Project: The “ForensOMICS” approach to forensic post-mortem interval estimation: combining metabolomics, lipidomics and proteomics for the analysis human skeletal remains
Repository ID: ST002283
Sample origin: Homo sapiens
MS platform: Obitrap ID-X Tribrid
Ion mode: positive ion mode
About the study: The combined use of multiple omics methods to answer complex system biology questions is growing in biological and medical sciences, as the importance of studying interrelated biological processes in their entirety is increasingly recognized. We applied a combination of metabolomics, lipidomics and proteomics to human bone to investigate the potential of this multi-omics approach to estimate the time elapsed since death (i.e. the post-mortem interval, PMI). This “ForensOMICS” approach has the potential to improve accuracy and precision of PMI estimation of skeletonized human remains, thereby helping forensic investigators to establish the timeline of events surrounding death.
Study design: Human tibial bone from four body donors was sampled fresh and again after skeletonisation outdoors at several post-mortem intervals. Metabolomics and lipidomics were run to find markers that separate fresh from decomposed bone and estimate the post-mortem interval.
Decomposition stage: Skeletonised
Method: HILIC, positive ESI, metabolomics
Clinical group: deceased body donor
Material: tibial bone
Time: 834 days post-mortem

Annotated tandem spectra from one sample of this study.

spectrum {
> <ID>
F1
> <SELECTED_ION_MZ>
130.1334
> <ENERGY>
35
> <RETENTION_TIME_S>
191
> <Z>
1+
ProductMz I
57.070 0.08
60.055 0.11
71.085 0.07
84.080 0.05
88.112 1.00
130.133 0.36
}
Ion C6H16N3+, likely [M+H]+ of C6H15N3; structure open. Likely class: Organonitrogen compounds. Confidence 0.99.
Assigned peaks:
  130.133: C6H16N3+ (precursor)
  88.112: C5H14N+
  84.080: C5H10N+
  71.085: C5H11+
  57.070: C4H9+
Possible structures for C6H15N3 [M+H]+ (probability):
  2-pentylguanidine, CCCCCN=C(N)N (0.06)
  2-(3-methylbutyl)guanidine, CC(C)CCN=C(N)N (0.05)
  other (0.89)

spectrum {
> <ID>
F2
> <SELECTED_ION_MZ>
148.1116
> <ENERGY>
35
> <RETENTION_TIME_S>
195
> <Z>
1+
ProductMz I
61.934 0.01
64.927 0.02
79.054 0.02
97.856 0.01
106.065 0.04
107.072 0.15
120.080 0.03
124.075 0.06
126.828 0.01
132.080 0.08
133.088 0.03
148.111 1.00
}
The ion is C10H14N+. Confidence 0.97.
Assigned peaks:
  148.111: C10H14N+ (precursor)
  132.080: C9H10N+
  120.080: C8H10N+
  107.072: C7H9N+•
  106.065: C7H8N+
  79.054: C6H7+

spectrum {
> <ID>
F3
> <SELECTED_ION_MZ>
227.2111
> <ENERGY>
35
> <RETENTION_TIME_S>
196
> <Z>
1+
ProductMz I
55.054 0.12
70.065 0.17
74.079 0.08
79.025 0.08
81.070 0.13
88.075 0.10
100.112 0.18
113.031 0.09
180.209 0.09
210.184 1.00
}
Best ion formula, uncertain: C13H27N2O+. Confidence 0.82.
Assigned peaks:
  210.184: C13H24NO+
  100.112: C6H14N+
  88.075: C4H10NO+
  81.070: C6H9+
  70.065: C4H8N+
  55.054: C4H7+

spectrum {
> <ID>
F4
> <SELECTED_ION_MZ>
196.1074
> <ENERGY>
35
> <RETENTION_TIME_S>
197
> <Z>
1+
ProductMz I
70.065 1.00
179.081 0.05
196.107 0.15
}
Ion C9H14N3O2+, likely [M+H]+ of C9H13N3O2; structure open. Confidence 0.71.
Assigned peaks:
  196.107: C9H14N3O2+ (precursor)
  179.081: C9H11N2O2+
  70.065: C4H8N+

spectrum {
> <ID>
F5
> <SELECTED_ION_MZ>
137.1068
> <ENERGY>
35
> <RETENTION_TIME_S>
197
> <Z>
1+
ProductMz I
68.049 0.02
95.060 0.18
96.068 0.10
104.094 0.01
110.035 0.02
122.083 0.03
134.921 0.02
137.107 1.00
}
The ion is C8H13N2+. Confidence 1.00.
Assigned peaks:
  137.107: C8H13N2+ (precursor)
  122.083: C7H10N2+•
  95.060: C5H7N2+
  68.049: C4H6N+

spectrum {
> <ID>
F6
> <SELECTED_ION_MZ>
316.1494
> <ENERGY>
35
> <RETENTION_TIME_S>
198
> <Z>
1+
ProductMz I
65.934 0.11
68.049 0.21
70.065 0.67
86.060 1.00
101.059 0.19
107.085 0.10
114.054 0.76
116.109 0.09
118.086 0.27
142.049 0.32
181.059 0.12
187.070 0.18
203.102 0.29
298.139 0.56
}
Ion C13H22N3O6+, likely [M+H]+ of C13H21N3O6; structure open. Likely class: Carboxylic acids and derivatives. Confidence 0.96.
Assigned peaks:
  298.139: C13H20N3O5+
  203.102: C8H15N2O4+
  187.070: C7H11N2O4+
  181.059: C8H9N2O3+
  142.049: C6H8NO3+
  118.086: C5H12NO2+
  114.054: C5H8NO2+
  107.085: C8H11+
  101.059: C5H9O2+
  86.060: C4H8NO+
  70.065: C4H8N+
  68.049: C4H6N+

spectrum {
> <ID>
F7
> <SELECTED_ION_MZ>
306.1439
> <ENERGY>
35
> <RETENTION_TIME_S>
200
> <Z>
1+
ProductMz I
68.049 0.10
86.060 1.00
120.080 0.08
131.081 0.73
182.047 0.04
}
Ion C15H20N3O4+, likely [M+H]+ of C15H19N3O4; structure open. Confidence 0.98.
Assigned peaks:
  131.081: C5H11N2O2+
  120.080: C8H10N+
  86.060: C4H8NO+
  68.049: C4H6N+
Possible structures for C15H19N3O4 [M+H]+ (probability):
  NC(=O)C1CC(O)CN1C(=O)C(Cc1ccccc1)NC=O (in silico) (0.12)
  other (0.88)

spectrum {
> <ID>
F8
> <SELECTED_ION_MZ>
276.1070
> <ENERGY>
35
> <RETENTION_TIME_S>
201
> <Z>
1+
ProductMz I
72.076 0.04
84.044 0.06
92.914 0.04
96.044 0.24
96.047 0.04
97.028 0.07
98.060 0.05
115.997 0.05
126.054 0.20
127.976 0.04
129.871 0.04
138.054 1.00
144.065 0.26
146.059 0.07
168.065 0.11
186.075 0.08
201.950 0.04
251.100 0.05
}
The ion is C11H18NO7+. Likely class: Organooxygen compounds. Confidence 1.00.
Assigned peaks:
  186.075: C8H12NO4+
  168.065: C8H10NO3+
  146.059: C9H8NO+
  144.065: C6H10NO3+
  138.054: C7H8NO2+
  126.054: C6H8NO2+
  115.997: C3H2NO4+
  98.060: C5H8NO+
  97.028: C5H5O2+
  96.044: C5H6NO+
  84.044: C4H6NO+

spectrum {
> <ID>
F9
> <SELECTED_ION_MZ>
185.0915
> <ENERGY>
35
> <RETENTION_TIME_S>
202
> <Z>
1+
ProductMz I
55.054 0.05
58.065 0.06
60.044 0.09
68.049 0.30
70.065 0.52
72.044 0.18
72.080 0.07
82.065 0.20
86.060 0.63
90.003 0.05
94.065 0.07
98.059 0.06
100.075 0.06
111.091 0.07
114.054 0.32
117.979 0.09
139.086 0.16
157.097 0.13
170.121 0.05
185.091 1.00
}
The ion is C8H13N2O3+. Likely class: Carboxylic acids and derivatives. Confidence 1.00.
Assigned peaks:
  185.091: C8H13N2O3+ (precursor)
  157.097: C7H13N2O2+
  139.086: C7H11N2O+
  114.054: C5H8NO2+
  111.091: C6H11N2+
  100.075: C5H10NO+
  98.059: C5H8NO+
  94.065: C6H8N+
  86.060: C4H8NO+
  82.065: C5H8N+
  72.080: C4H10N+
  72.044: C3H6NO+
  70.065: C4H8N+
  68.049: C4H6N+
  60.044: C2H6NO+
  58.065: C3H8N+
  55.054: C4H7+
Possible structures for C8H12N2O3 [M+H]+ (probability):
  S,R,R-cyclo(Ala, OHPro), CC1N=C(O)C2CC(O)CN2C1=O (0.23)
  O=C1NC(CO)C(=O)N2CCCC12 (0.04)
  other (0.73)

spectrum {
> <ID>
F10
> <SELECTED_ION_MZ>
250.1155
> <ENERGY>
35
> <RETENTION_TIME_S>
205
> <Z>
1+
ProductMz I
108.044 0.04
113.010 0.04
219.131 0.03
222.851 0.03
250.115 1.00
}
Ion C10H17N3NaO3+, likely [M+Na]+ of C10H17N3O3; structure open. Likely class: Carboxylic acids and derivatives. This ion alone may not settle the call. Confidence 0.92.
Assigned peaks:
  250.115: C10H17N3NaO3+ (precursor)
  108.044: C6H6NO+

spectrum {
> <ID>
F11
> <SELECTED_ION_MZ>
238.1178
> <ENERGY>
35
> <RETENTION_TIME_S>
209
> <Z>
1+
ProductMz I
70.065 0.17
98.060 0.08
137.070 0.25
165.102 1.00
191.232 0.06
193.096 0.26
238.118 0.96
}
Best ion formula, uncertain: C11H16N3O3+. Confidence 0.86.
Assigned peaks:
  238.118: C11H16N3O3+ (precursor)
  193.096: C10H13N2O2+
  165.102: C9H13N2O+
  137.070: C7H9N2O+
  98.060: C5H8NO+
  70.065: C4H8N+
Possible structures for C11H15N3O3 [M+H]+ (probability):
  Cc1nc2n(c(=O)c1C)C(C)C(C(N)=O)OC2 (0.10)
  other (0.90)

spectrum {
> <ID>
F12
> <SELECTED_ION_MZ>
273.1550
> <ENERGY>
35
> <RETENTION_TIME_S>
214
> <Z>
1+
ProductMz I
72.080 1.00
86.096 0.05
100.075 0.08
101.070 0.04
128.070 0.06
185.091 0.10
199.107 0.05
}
Ion C11H21N4O4+, likely [M+H]+ of C11H20N4O4; structure open. Confidence 0.79.
Assigned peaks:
  199.107: C9H15N2O3+
  185.091: C8H13N2O3+
  128.070: C6H10NO2+
  101.070: C4H9N2O+
  100.075: C5H10NO+
  86.096: C5H12N+
  72.080: C4H10N+
Possible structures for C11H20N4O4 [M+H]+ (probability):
  CC(NC(=O)C(NC=O)C(C)C)C(=O)NCC(N)=O (in silico) (0.13)
  other (0.87)

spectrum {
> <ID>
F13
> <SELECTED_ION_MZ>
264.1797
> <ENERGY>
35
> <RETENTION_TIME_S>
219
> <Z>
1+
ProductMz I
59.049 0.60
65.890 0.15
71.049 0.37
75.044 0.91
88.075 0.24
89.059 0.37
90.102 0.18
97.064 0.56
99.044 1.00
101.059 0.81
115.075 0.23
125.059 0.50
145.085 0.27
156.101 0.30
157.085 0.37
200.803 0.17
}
The ion is C12H26NO5+. Likely class: Organooxygen compounds. Confidence 0.97.
Assigned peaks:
  145.085: C7H13O3+
  125.059: C7H9O2+
  115.075: C6H11O2+
  101.059: C5H9O2+
  99.044: C5H7O2+
  97.064: C6H9O+
  89.059: C4H9O2+
  88.075: C4H10NO+
  75.044: C3H7O2+
  71.049: C4H7O+
  59.049: C3H7O+

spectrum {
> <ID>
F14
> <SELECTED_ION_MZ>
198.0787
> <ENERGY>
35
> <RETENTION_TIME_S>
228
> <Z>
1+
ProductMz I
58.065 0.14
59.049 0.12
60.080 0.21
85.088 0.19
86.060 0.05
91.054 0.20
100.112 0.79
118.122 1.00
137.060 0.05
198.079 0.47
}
Best ion formula, uncertain: C6H16NO4S+. Likely class: Organic sulfuric acids and derivatives. Confidence 0.83.
Assigned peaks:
  198.079: C6H16NO4S+ (precursor)
  118.122: C6H16NO+
  100.112: C6H14N+
  86.060: C4H8NO+
  60.080: C3H10N+
  59.049: C3H7O+
  58.065: C3H8N+

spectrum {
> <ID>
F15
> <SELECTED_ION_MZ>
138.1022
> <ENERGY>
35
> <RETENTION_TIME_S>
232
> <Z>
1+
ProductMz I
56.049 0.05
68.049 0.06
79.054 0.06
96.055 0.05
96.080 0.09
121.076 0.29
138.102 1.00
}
The ion is C7H12N3+. Confidence 0.98.
Assigned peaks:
  138.102: C7H12N3+ (precursor)
  121.076: C7H9N2+
  96.080: C6H10N+
  96.055: C4H6N3+
  79.054: C6H7+
  68.049: C4H6N+
  56.049: C3H6N+

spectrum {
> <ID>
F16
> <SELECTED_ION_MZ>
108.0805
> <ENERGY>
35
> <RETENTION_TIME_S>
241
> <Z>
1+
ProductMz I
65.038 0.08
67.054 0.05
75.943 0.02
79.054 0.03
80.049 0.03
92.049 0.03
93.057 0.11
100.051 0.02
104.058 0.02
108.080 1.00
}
The ion is C7H10N+. Likely class: Pyridines and derivatives. Confidence 1.00.
Assigned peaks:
  108.080: C7H10N+ (precursor)
  93.057: C6H7N+•
  92.049: C6H6N+
  80.049: C5H6N+
  79.054: C6H7+
  67.054: C5H7+
  65.038: C5H5+

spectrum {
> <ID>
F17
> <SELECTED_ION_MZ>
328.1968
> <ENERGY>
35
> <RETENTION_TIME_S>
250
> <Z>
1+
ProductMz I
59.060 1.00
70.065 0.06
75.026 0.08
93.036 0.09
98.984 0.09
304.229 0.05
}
The ion is C14H26N5O4+. This ion alone may not settle the call. Confidence 0.94.
Assigned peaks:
  70.065: C4H8N+
  59.060: C2H7N2+

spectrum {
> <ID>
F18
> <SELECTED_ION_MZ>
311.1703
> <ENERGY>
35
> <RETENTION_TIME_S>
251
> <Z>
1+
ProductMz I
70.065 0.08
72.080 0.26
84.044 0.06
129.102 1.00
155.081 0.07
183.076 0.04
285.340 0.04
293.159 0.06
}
Ion C14H23N4O4+, likely [M+H]+ of C14H22N4O4; structure open. Confidence 0.88.
Assigned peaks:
  293.159: C14H21N4O3+
  183.076: C8H11N2O3+
  155.081: C7H11N2O2+
  129.102: C6H13N2O+
  84.044: C4H6NO+
  72.080: C4H10N+
  70.065: C4H8N+

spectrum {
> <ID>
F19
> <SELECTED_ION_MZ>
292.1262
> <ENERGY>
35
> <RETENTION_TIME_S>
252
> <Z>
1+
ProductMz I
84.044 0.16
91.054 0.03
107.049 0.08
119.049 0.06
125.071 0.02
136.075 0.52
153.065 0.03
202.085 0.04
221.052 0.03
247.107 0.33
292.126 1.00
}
Ion C12H19N3NaO4+, likely [M+Na]+ of C12H19N3O4; structure open. Likely class: Carboxylic acids and derivatives. This ion alone may not settle the call. Confidence 0.91.
Assigned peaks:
  292.126: C12H19N3NaO4+ (precursor)
  221.052: C8H10N2NaO4+
  202.085: C12H12NO2+
  153.065: C7H9N2O2+
  136.075: C8H10NO+
  125.071: C6H9N2O+
  119.049: C8H7O+
  107.049: C7H7O+
  91.054: C7H7+
  84.044: C4H6NO+

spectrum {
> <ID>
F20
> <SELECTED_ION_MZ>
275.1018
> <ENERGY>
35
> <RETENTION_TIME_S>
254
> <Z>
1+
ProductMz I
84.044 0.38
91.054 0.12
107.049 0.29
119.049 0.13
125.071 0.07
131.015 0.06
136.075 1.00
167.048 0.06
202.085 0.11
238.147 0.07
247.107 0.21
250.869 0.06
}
Best ion formula, uncertain: C14H15N2O4+. Confidence 0.81.
Assigned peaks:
  247.107: C13H15N2O3+
  202.085: C12H12NO2+
  167.048: C12H7O+
  136.075: C8H10NO+
  125.071: C6H9N2O+
  119.049: C8H7O+
  107.049: C7H7O+
  91.054: C7H7+
  84.044: C4H6NO+

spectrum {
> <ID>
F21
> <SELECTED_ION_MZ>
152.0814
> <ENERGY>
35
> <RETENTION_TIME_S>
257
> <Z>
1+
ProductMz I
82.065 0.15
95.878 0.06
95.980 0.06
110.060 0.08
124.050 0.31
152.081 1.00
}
The ion is C7H10N3O+. Confidence 0.99.
Assigned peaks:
  152.081: C7H10N3O+ (precursor)
  124.050: C5H6N3O+
  110.060: C6H8NO+
  82.065: C5H8N+
Possible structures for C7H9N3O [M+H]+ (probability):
  2-amino-5-cyclopropyl-1H-pyrimidin-6-one, Nc1ncc(C2CC2)c(=O)[nH]1 (0.18)
  other (0.82)

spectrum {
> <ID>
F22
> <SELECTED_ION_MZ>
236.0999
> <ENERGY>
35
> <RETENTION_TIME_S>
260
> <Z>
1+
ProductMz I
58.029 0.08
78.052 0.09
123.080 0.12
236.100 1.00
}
The ion is C9H15N3NaO3+. This ion alone may not settle the call. Confidence 0.97.
Assigned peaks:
  236.100: C9H15N3NaO3+ (precursor)
  123.080: C8H11O+
  58.029: C2H4NO+

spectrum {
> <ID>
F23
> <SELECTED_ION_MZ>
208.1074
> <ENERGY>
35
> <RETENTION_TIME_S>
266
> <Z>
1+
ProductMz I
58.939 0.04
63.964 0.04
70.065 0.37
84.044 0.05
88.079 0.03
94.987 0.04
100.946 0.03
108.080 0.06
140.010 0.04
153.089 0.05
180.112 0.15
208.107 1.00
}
The ion is C10H14N3O2+. Confidence 0.99.
Assigned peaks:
  208.107: C10H14N3O2+ (precursor)
  180.112: C9H14N3O+
  153.089: C7H11N3O+•
  108.080: C7H10N+
  84.044: C4H6NO+
  70.065: C4H8N+

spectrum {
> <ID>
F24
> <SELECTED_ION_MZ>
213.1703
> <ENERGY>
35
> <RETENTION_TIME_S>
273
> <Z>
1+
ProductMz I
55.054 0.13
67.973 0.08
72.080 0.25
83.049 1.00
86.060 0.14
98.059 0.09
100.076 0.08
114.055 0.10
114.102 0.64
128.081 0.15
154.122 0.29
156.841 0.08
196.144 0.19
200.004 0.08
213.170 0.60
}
Ion C10H21N4O+, likely [M+H]+ of C10H20N4O; structure open. Confidence 0.94.
Assigned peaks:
  213.170: C10H21N4O+ (precursor)
  196.144: C10H18N3O+
  154.122: C9H16NO+
  128.081: C5H10N3O+
  114.102: C5H12N3+
  100.076: C5H10NO+
  98.059: C5H8NO+
  86.060: C4H8NO+
  83.049: C5H7O+
  72.080: C4H10N+
  55.054: C4H7+
Possible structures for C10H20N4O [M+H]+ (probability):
  CC(C)=CC(=O)NCCCCNC(=N)N (in silico) (0.09)
  CC=C(C)C(=O)NCCCCNC(=N)N (in silico) (0.05)
  CCC=CC(=O)NCCCCNC(=N)N (in silico) (0.04)
  other (0.82)

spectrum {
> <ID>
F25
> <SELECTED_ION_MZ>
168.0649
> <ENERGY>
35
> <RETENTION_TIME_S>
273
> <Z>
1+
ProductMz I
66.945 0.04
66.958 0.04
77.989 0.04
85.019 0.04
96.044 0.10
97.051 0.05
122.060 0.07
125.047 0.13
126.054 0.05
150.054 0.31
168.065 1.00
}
Ion C8H10NO3+, likely [M+H]+ of C8H9NO3; structure open. Confidence 0.84.
Assigned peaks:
  168.065: C8H10NO3+ (precursor)
  150.054: C8H8NO2+
  126.054: C6H8NO2+
  125.047: C6H7NO2+•
  122.060: C7H8NO+
  96.044: C5H6NO+
